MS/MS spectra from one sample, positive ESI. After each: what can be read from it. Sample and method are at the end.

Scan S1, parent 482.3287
{75.026 26 = C3H7S+; 81.070 23 = C6H9+; 83.086 10 = C6H11+; 95.085 25 = C7H11+; 98.060 12 = C5H8NO+; 106.050 7 = C3H8NO3+; 107.085 20 = C8H11+; 108.048 100 = C3H10NOS+; 109.101 8 = C8H13+; 119.085 6 = C9H11+; 121.101 11 = C9H13+; 133.101 22 = C10H13+; 145.101 12 = C11H13+; 157.102 9 = C12H13+; 159.117 24 = C12H15+; 161.133 9 = C12H17+; 169.101 7 = C13H13+; 171.117 8 = C13H15+; 199.149 7 = C15H19+; 211.147 7 = C16H19+; 225.164 8 = C17H21+; 253.194 12 = C19H25+; 321.256 11 = C24H33+ (loss of C3H15NO4S); 337.251 7 = C24H33O+ (loss of C3H15NO3S); 339.266 17; 381.277 8 = C26H37O2+ (loss of CH11NO2S); 382.312 53; 393.282 17 = C24H41O2S+ (loss of C3H7NO2); 400.320 40 = C26H42NO2+ (loss of CH6O2S); 411.289 88; 418.330 26 = C26H44NO3+ (loss of CH4OS); 427.282 6; 428.295 34; 429.302 59 = C24H45O4S+ (loss of C3H3N); 446.309 77 = C27H44NO2S+ (loss of 2 H2O); 464.319 23 = C27H46NO3S+ (loss of H2O)}
Annotation: C27H48NO4S+; most likely C27H47NO4S as [M+H]+. No structure assigned. Likely class: Steroids and steroid derivatives. It comes off at 4.5 min.
Possible structures for C27H47NO4S [M+H]+ (probability): CC(CCC(=O)NCCS(C)=O)C1CCC2C3CCC4CC(O)CCC4(C)C3CC(O)C12C: 0.12; CC(CCC(=O)NCCS(C)=O)C1CCC2C3C(O)CC4CC(O)CCC4(C)C3CCC12C: 0.11; CC(CCC(=O)NCCS(C)=O)C1CCC2C3CC(O)C4CC(O)CCC4(C)C3CCC12C (in silico): 0.03; none of these: 0.74

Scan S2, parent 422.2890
{81.070 13 = C6H9+; 85.065 15 = C5H9O+; 93.070 16 = C7H9+; 95.085 16 = C7H11+; 101.060 11 = C5H9O2+; 107.085 18 = C8H11+; 109.101 12 = C8H13+; 119.086 14 = C9H11+; 121.101 14 = C9H13+; 133.101 16 = C10H13+; 145.101 27 = C11H13+; 147.116 18 = C11H15+; 157.101 18 = C12H13+; 159.117 36 = C12H15+; 173.133 25 = C13H17+; 189.127 11 = C13H17O+; 197.133 14 = C15H17+; 209.133 12 = C16H17+; 213.162 16; 223.148 14 = C17H19+ (loss of C7H21NO5); 259.169 11 = C17H23O2+ (loss of C7H17NO3); 333.222 17 = C24H29O+ (loss of H11NO4); 339.231 30 = C23H31O2+ (loss of CH9NO3); 340.236 13; 341.248 11 = C23H33O2+ (loss of CH7NO3); 351.232 58 = C24H31O2+ (loss of H9NO3); 357.242 34 = C23H33O3+ (loss of CH7NO2); 358.245 34; 367.228 41; 368.228 34; 369.242 100 = C24H33O3+ (loss of 2 H2O + NH3); 375.253 32 = C23H35O4+ (loss of CH5NO); 385.234 14; 387.254 51 = C24H35O4+ (loss of H2O + NH3); 403.247 15; 405.264 85 = C24H37O5+ (loss of NH3)}
Annotation: C24H40NO5+; most likely C24H36O5 as [M+NH4]+. No structure assigned. Likely class: Steroids and steroid derivatives. It comes off at 4.5 min.

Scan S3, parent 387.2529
{55.055 7 = C4H7+; 81.070 7 = C6H9+; 93.070 14 = C7H9+; 95.085 11 = C7H11+; 101.060 19 = C5H9O2+; 105.070 8 = C8H9+; 107.085 8 = C8H11+; 119.086 10 = C9H11+; 133.101 11 = C10H13+; 145.101 9 = C11H13+; 147.116 9 = C11H15+; 155.085 9 = C12H11+; 157.101 19 = C12H13+; 159.117 9 = C12H15+; 161.096 7 = C11H13O+; 171.116 7 = C13H15+; 173.132 7 = C13H17+; 175.112 17 = C12H15O+; 185.132 8 = C14H17+; 197.132 9 = C15H17+ (loss of C9H18O4); 209.133 9 = C16H17+ (loss of C8H18O4); 211.148 8 = C16H19+ (loss of C8H16O4); 223.147 7 = C17H19+ (loss of C7H16O4); 225.128 7 = C16H17O+ (loss of C8H18O3); 251.178 8 = C19H23+ (loss of C5H12O4); 259.170 10 = C17H23O2+ (loss of C7H12O2); 261.148 12 = C16H21O3+ (loss of C8H14O); 287.200 77 = C19H27O2+ (loss of C5H8O2); 288.202 7; 333.221 14 = C24H29O+ (loss of 3 H2O); 341.247 7 = C23H33O2+ (loss of CH2O2); 351.232 64 = C24H31O2+ (loss of 2 H2O); 352.234 8; 369.242 100 = C24H33O3+ (loss of H2O); 370.245 12; 387.253 75 = C24H35O4+ (precursor)}
Annotation: The ion is C24H35O4+. Likely class: Steroids and steroid derivatives. It comes off at 4.5 min.

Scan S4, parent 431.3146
{69.070 37 = C5H9+; 81.070 54 = C6H9+; 83.085 13 = C6H11+; 93.070 42 = C7H9+; 95.085 55 = C7H11+; 97.101 11 = C7H13+; 105.069 18 = C8H9+; 107.086 60 = C8H11+; 109.101 63 = C8H13+; 113.096 12 = C7H13O+; 119.085 37 = C9H11+; 121.101 46 = C9H13+; 123.080 13 = C8H11O+; 123.117 33 = C9H15+; 133.101 39 = C10H13+; 135.117 35 = C10H15+; 145.100 16 = C11H13+; 147.117 46 = C11H15+; 149.133 17 = C11H17+; 159.117 57 = C12H15+; 161.133 18 = C12H17+; 171.116 15 = C13H15+; 173.096 12 = C12H13O+; 173.132 18 = C13H17+; 175.111 12 = C12H15O+; 175.149 18 = C13H19+; 185.133 18 = C14H17+; 199.148 17 = C15H19+; 213.165 16 = C16H21+; 271.207 11; 337.250 12; 355.264 100 = C24H35O2+ (loss of C3H8O2); 373.272 37 = C24H37O3+ (loss of C3H6O); 395.255 13; 395.297 13; 413.307 77}
Annotation: The ion is C27H43O4+. Likely class: Steroids and steroid derivatives. It comes off at 4.5 min.

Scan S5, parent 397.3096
{55.055 5 = C4H7+; 67.055 5 = C5H7+; 69.070 6 = C5H9+; 81.070 17 = C6H9+; 83.086 5 = C6H11+; 93.070 7 = C7H9+; 95.086 21 = C7H11+; 97.101 5 = C7H13+; 105.070 5 = C8H9+; 107.085 17 = C8H11+; 109.101 25 = C8H13+; 119.085 6 = C9H11+; 121.101 7 = C9H13+; 123.116 7 = C9H15+; 127.111 6 = C8H15O+; 131.085 7 = C10H11+; 135.080 5 = C9H11O+; 143.086 5 = C11H11+; 145.101 14 = C11H13+; 147.117 7 = C11H15+; 157.101 7 = C12H13+; 159.117 17 = C12H15+; 161.133 5 = C12H17+; 171.117 5 = C13H15+; 183.117 6 = C14H15+; 197.132 13 = C15H17+; 199.148 6 = C15H19+ (loss of C12H22O2); 211.148 13 = C16H19+ (loss of C11H22O2); 253.195 17 = C19H25+ (loss of C8H16O2); 271.205 8 = C19H27O+ (loss of C8H14O); 272.129 27; 280.227 23; 361.290 11 = C27H37+ (loss of 2 H2O); 379.301 61 = C27H39O+ (loss of H2O); 380.301 5; 397.309 100 = C27H41O2+ (precursor)}
Annotation: The ion is C27H41O2+. Likely class: Steroids and steroid derivatives. It comes off at 4.5 min.

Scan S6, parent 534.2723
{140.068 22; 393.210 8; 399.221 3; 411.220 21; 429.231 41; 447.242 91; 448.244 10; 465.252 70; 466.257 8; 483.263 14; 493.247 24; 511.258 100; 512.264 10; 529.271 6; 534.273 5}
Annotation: Not annotated. It comes off at 4.6 min.

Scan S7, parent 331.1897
{107.085 5 = C8H11+; 133.065 13 = C9H9O+ (loss of C11H18O3); 143.085 4; 145.065 17 = C10H9O+ (loss of C10H18O3); 145.101 3; 157.101 5 = C12H13+ (loss of C8H14O4); 159.080 70 = C11H11O+ (loss of C9H16O3); 160.084 3; 161.096 4; 163.075 7 = C10H11O2+ (loss of C10H16O2); 169.101 2; 171.117 6 = C13H15+ (loss of C7H12O4); 173.096 3; 185.096 11 = C13H13O+ (loss of C7H14O3); 197.096 4; 203.106 54 = C13H15O2+ (loss of C7H12O2); 204.110 4; 211.112 5 = C15H15O+ (loss of C5H12O3); 215.107 3; 224.119 2; 225.127 3; 239.143 15 = C17H19O+ (loss of C3H8O3); 239.179 2; 251.179 3; 252.151 3; 267.139 3; 267.174 25 = C19H23O+ (loss of CH2O2 + H2O); 268.177 2; 269.190 5 = C19H25O+ (loss of CH2O3); 285.148 29 = C18H21O3+ (loss of C2H6O); 285.183 6; 286.151 2; 313.179 100 = C20H25O3+ (loss of H2O); 314.182 12; 315.195 3; 331.190 70 = C20H27O4+ (precursor)}
Annotation: The ion is C20H27O4+. Likely class: Prenol lipids. It comes off at 4.6 min.

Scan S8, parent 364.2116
{189.091 5 = C12H13O2+ (loss of C8H17NO3); 203.107 3; 227.107 8; 237.164 29 = C18H21+ (loss of C2H9NO5); 283.169 100 = C19H23O2+ (loss of CH7NO3); 284.172 11; 311.163 2; 329.174 37 = C20H25O4+ (loss of H2O + NH3); 330.178 4}
Annotation: C20H30NO5+; most likely C20H26O5 as [M+NH4]+. No structure assigned. Likely class: Prenol lipids. It comes off at 4.6 min.
Possible structures for C20H26O5 [M+NH4]+ (probability): CC(C(=O)O)c1ccc2c(c1)C(O)CC1C(C)(C(=O)O)CCCC21C (in silico): 0.08; CC(CO)c1ccc2c(c1)C(=O)CC1C(C)(C(=O)O)CCC(O)C21C: 0.05; none of these: 0.87

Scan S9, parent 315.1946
{60.045 2; 69.070 3; 81.070 3; 95.085 5 = C7H11+; 107.085 2; 115.964 2; 145.101 3; 149.096 3; 157.101 3; 169.101 2; 172.133 4; 175.112 11 = C12H15O+ (loss of C8H12O2); 181.101 4; 183.117 4; 187.112 2; 189.127 6 = C13H17O+ (loss of C7H10O2); 195.117 29 = C15H15+ (loss of C5H12O3); 201.127 2; 209.133 6 = C16H17+ (loss of C4H10O3); 211.148 2; 213.127 7 = C15H17O+ (loss of C5H10O2); 223.148 5 = C17H19+ (loss of C3H8O3); 227.143 3; 236.156 2; 251.179 58 = C19H23+ (loss of CH2O2 + H2O); 252.183 5; 255.174 2; 269.190 100 = C19H25O+ (loss of CH2O2); 270.193 9; 279.174 4 = C20H23O+ (loss of 2 H2O); 297.184 12 = C20H25O2+ (loss of H2O); 315.195 12 = C20H27O3+ (precursor)}
Annotation: The ion is C20H27O3+. Likely class: Prenol lipids. It comes off at 4.6 min.

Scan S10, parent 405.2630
{67.055 9 = C5H7+; 81.070 21 = C6H9+; 93.070 21 = C7H9+; 95.086 25 = C7H11+; 99.044 9 = C5H7O2+; 105.070 20 = C8H9+; 107.086 30 = C8H11+; 109.101 10 = C8H13+; 121.101 14 = C9H13+; 131.086 25 = C10H11+; 133.101 27 = C10H13+; 135.117 11 = C10H15+; 145.101 23 = C11H13+; 147.117 25 = C11H15+; 157.101 13 = C12H13+; 159.117 25 = C12H15+; 171.117 11 = C13H15+; 173.096 14 = C12H13O+; 175.112 36 = C12H15O+; 193.122 10 = C12H17O2+; 199.148 11 = C15H19+; 223.149 9; 227.144 8 = C16H19O+ (loss of C8H18O4); 323.238 12 = C23H31O+ (loss of CH6O4); 333.221 14 = C24H29O+ (loss of H8O4); 335.237 11; 341.247 42 = C23H33O2+ (loss of CH2O2 + H2O); 345.170 12; 351.233 68 = C24H31O2+ (loss of 3 H2O); 353.247 25; 369.243 100 = C24H33O3+ (loss of 2 H2O); 371.258 43; 387.253 55 = C24H35O4+ (loss of H2O); 388.260 10; 389.269 61; 405.262 54 = C24H37O5+ (precursor)}
Annotation: C24H37O5+; most likely C24H36O5 as [M+H]+. No structure assigned. Likely class: Steroids and steroid derivatives. It comes off at 4.6 min.
Possible structures for C24H36O5 [M+H]+ (probability): 6,7-diketolithocholic acid, CC(CCC(=O)O)C1CCC2C3C(=O)C(=O)C4CC(O)CCC4(C)C3CCC12C: 0.18; 2beta,3beta-Dihydroxy-6-oxo-5alpha-chol-7-en-24-oic acid, CC(CCC(=O)O)C1CCC2C3=CC(=O)C4CC(O)C(O)CC4(C)C3CCC21C: 0.12; 3alpha,11-Dihydroxy-12-oxo-5beta-chol-9(11)-en-24-oic Acid, CC(CCC(=O)O)C1CCC2C3CCC4CC(O)CCC4(C)C3=C(O)C(=O)C12C: 0.05; 3alpha-Hydroxy-1,7-dioxo-5beta-cholan-24-oic Acid, CC(CCC(=O)O)C1CCC2C3C(=O)CC4CC(O)CC(=O)C4(C)C3CCC12C: 0.03; none of these: 0.62

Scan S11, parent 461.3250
{55.055 25 = C4H7+; 69.070 51 = C5H9+; 81.070 81 = C6H9+; 93.070 69 = C7H9+; 95.085 96 = C7H11+; 99.080 20 = C6H11O+; 105.070 57 = C8H9+; 107.085 90 = C8H11+; 109.101 100 = C8H13+; 119.086 21 = C9H11+; 121.101 59 = C9H13+; 125.059 22 = C7H9O2+; 131.086 19 = C10H11+; 133.101 64 = C10H13+; 135.080 29 = C9H11O+; 145.101 51 = C11H13+; 147.117 60 = C11H15+; 149.096 24 = C10H13O+; 149.132 21 = C11H17+; 153.055 49 = C8H9O3+; 159.117 65 = C12H15+; 161.132 29 = C12H17+; 163.148 22 = C12H19+; 171.116 30 = C13H15+; 173.096 24 = C12H13O+; 173.133 20 = C13H17+; 175.112 20 = C12H15O+; 185.132 21 = C14H17+; 197.132 20 = C15H17+; 199.147 34 = C15H19+; 251.180 21 = C19H23+; 253.195 26 = C19H25+; 271.205 20 = C19H27O+ (loss of C9H18O4); 407.254 23; 425.308 68; 443.315 83 = C28H43O4+ (loss of H2O)}
Annotation: The ion is C28H45O5+. It comes off at 4.6 min.

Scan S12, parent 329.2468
{67.055 7 = C5H7+; 79.054 6 = C6H7+; 81.070 52 = C6H9+; 83.086 6 = C6H11+; 93.070 14 = C7H9+; 95.086 13 = C7H11+; 105.070 15 = C8H9+; 107.086 17 = C8H11+; 109.101 16 = C8H13+; 119.086 26 = C9H11+; 121.101 25 = C9H13+; 131.086 7 = C10H11+ (loss of C12H22O2); 133.101 21 = C10H13+ (loss of C12H20O2); 135.117 27 = C10H15+ (loss of C12H18O2); 145.101 18 = C11H13+ (loss of C11H20O2); 147.117 38 = C11H15+ (loss of C11H18O2); 149.133 17 = C11H17+ (loss of C11H16O2); 159.117 18 = C12H15+ (loss of C10H18O2); 161.133 61 = C12H17+ (loss of C10H16O2); 163.148 7 = C12H19+ (loss of C10H14O2); 173.133 25 = C13H17+ (loss of C9H16O2); 175.148 34 = C13H19+ (loss of C9H14O2); 193.122 44 = C12H17O2+ (loss of C10H16); 201.164 7 = C15H21+ (loss of C7H12O2); 205.122 10 = C13H17O2+ (loss of C9H16); 207.138 6 = C13H19O2+ (loss of C9H14); 219.138 11 = C14H19O2+ (loss of C8H14); 233.153 6 = C15H21O2+ (loss of C7H12); 247.169 11 = C16H23O2+ (loss of C6H10); 253.194 9 = C19H25+ (loss of C3H8O2); 255.211 100 = C19H27+ (loss of C3H6O2); 256.214 10; 283.241 10 = C21H31+ (loss of CH2O2); 293.225 6 = C22H29+ (loss of 2 H2O); 311.236 18 = C22H31O+ (loss of H2O); 329.247 83 = C22H33O2+ (precursor)}
Annotation: The ion is C22H33O2+. Likely class: Steroids and steroid derivatives. It comes off at 4.6 min.

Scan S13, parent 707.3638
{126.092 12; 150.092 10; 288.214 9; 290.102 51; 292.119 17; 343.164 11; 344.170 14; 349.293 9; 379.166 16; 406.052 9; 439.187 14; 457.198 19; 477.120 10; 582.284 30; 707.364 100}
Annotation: Unknown. It comes off at 4.7 min.

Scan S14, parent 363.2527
{81.070 12 = C6H9+; 93.070 3 = C7H9+; 95.086 9 = C7H11+; 105.070 15 = C8H9+; 107.085 10 = C8H11+; 109.101 7 = C8H13+; 119.085 7 = C9H11+; 121.101 14 = C9H13+; 131.085 11 = C10H11+; 133.101 17 = C10H13+; 135.117 8 = C10H15+; 145.101 16 = C11H13+; 147.117 16 = C11H15+; 157.101 8 = C12H13+; 159.117 46 = C12H15+; 161.133 14 = C12H17+; 165.091 3; 167.107 3; 173.132 11 = C13H17+ (loss of C9H18O4); 185.132 3 = C14H17+ (loss of C8H18O4); 213.164 3; 251.180 3; 253.195 43; 254.199 5; 271.205 32; 272.209 3; 273.184 3; 281.226 15; 291.211 8; 299.236 17 = C21H31O+ (loss of CH2O2 + H2O); 309.220 22; 327.232 100 = C22H31O2+ (loss of 2 H2O); 328.234 15; 345.242 62 = C22H33O3+ (loss of H2O); 346.246 7; 363.251 13 = C22H35O4+ (precursor)}
Annotation: Level 3: related to the [M+H-H2O]+ ion of aphidicolin, CC1(CO)C(O)CCC2(C)C1CCC1CC3CC12CCC3(O)CO, with +C2H2O (+42.0106 Da). That gives C22H35O4+. The formula is firmer than the structure. It comes off at 4.7 min.

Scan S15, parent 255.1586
{57.070 8 = C4H9+ (loss of C10H14O4); 83.086 3; 95.086 5 = C7H11+ (loss of C7H12O4); 107.085 3; 109.101 17 = C8H13+ (loss of C6H10O4); 111.081 2; 123.117 2; 125.096 5 = C8H13O+ (loss of C6H10O3); 135.080 4; 137.096 6 = C9H13O+ (loss of C5H10O3); 139.075 15 = C8H11O2+ (loss of C6H12O2); 149.133 12 = C11H17+ (loss of C3H6O4); 151.148 13 = C11H19+ (loss of C3H4O4); 153.091 2; 167.143 9 = C11H19O+ (loss of C3H4O3); 175.148 3; 191.143 4 = C13H19O+ (loss of CH2O2 + H2O); 193.158 4; 195.138 100 = C12H19O2+ (loss of C2H4O2); 196.141 7; 199.097 3; 224.125 3; 255.158 7 = C14H23O4+ (precursor)}
Annotation: C14H23O4+; most likely C14H22O4 as [M+H]+. No structure assigned. It comes off at 4.7 min.

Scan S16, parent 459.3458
{67.055 9 = C5H7+; 69.070 13 = C5H9+; 79.055 12 = C6H7+; 81.070 35 = C6H9+; 86.888 9; 88.947 10; 93.070 19 = C7H9+; 95.086 62 = C7H11+; 105.070 16 = C8H9+; 107.085 30 = C8H11+; 109.101 54 = C8H13+; 119.085 20 = C9H11+; 121.101 15 = C9H13+; 123.117 21 = C9H15+; 133.101 35 = C10H13+; 135.117 35 = C10H15+; 143.070 10 = C7H11O3+; 145.101 15 = C11H13+; 147.117 52 = C11H15+; 149.096 14 = C10H13O+; 151.110 9; 159.117 100 = C12H15+; 161.133 55 = C12H17+; 169.102 13 = C13H13+; 171.116 14 = C13H15+; 173.132 34 = C13H17+; 175.148 17 = C13H19+; 185.133 21 = C14H17+; 199.149 19 = C15H19+; 201.165 15 = C15H21+; 213.165 15 = C16H21+; 216.230 9; 253.195 10 = C19H25+; 423.330 75; 424.327 11; 441.335 53 = C29H45O3+ (loss of H2O)}
Annotation: The ion is C29H47O4+. It comes off at 4.8 min.

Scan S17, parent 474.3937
{58.066 2; 81.070 5 = C6H9+; 93.070 4 = C7H9+; 95.086 10 = C7H11+; 107.085 8 = C8H11+; 109.101 14 = C8H13+; 119.085 8 = C9H11+; 121.101 8 = C9H13+; 123.117 8 = C9H15+; 127.112 4 = C8H15O+; 133.101 8 = C10H13+; 135.080 11 = C9H11O+; 135.117 12 = C10H15+; 145.101 4 = C11H13+; 147.117 7 = C11H15+; 149.096 4 = C10H13O+; 149.132 6 = C11H17+; 159.117 4 = C12H15+; 161.096 2 = C11H13O+; 161.132 6 = C12H17+; 163.148 3 = C12H19+; 171.117 2 = C13H15+; 173.132 4 = C13H17+; 175.111 4 = C12H15O+; 175.148 4 = C13H19+; 187.148 2 = C14H19+; 189.164 4 = C14H21+; 201.164 3 = C15H21+; 203.143 8 = C14H19O+; 203.180 8 = C15H23+; 217.159 3 = C15H21O+; 421.346 4 = C30H45O+ (loss of 2 H2O + NH3); 439.361 4; 456.327 4; 456.384 8 = C30H50NO2+ (loss of H2O); 474.394 100 = C30H52NO3+ (precursor)}
Annotation: The ion is C30H52NO3+. It comes off at 4.8 min.

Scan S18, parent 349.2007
{107.086 7 = C8H11+; 121.101 4; 135.081 3; 135.117 2; 147.080 4 = C10H11O+; 147.117 4; 163.075 11 = C10H11O2+ (loss of C10H18O3); 167.070 5 = C9H11O3+ (loss of C11H18O2); 167.107 4 = C10H15O2+ (loss of C10H14O3); 175.112 6 = C12H15O+ (loss of C8H14O4); 183.117 3; 187.148 6 = C14H19+ (loss of C6H10O5); 197.132 5 = C15H17+ (loss of C5H12O5); 215.180 4; 225.126 3; 225.164 6 = C17H21+ (loss of C3H8O5); 239.179 5 = C18H23+ (loss of C2H6O5); 243.174 4; 267.174 16 = C19H23O+ (loss of CH6O4); 285.184 100 = C19H25O2+ (loss of CH2O2 + H2O); 286.188 7; 303.195 13 = C19H27O3+ (loss of CH2O2); 313.178 9; 331.191 10 = C20H27O4+ (loss of H2O); 349.200 4 = C20H29O5+ (precursor)}
Annotation: The ion is C20H29O5+. It comes off at 4.8 min.

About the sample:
Source: Rattus norvegicus
Acquired on: maXis
Study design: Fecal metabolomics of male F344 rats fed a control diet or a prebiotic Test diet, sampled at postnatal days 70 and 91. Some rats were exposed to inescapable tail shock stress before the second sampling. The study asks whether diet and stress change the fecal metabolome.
Sample metadata: material: feces; method: C18 reverse-phase LC-MS/MS, positive polarity
Study: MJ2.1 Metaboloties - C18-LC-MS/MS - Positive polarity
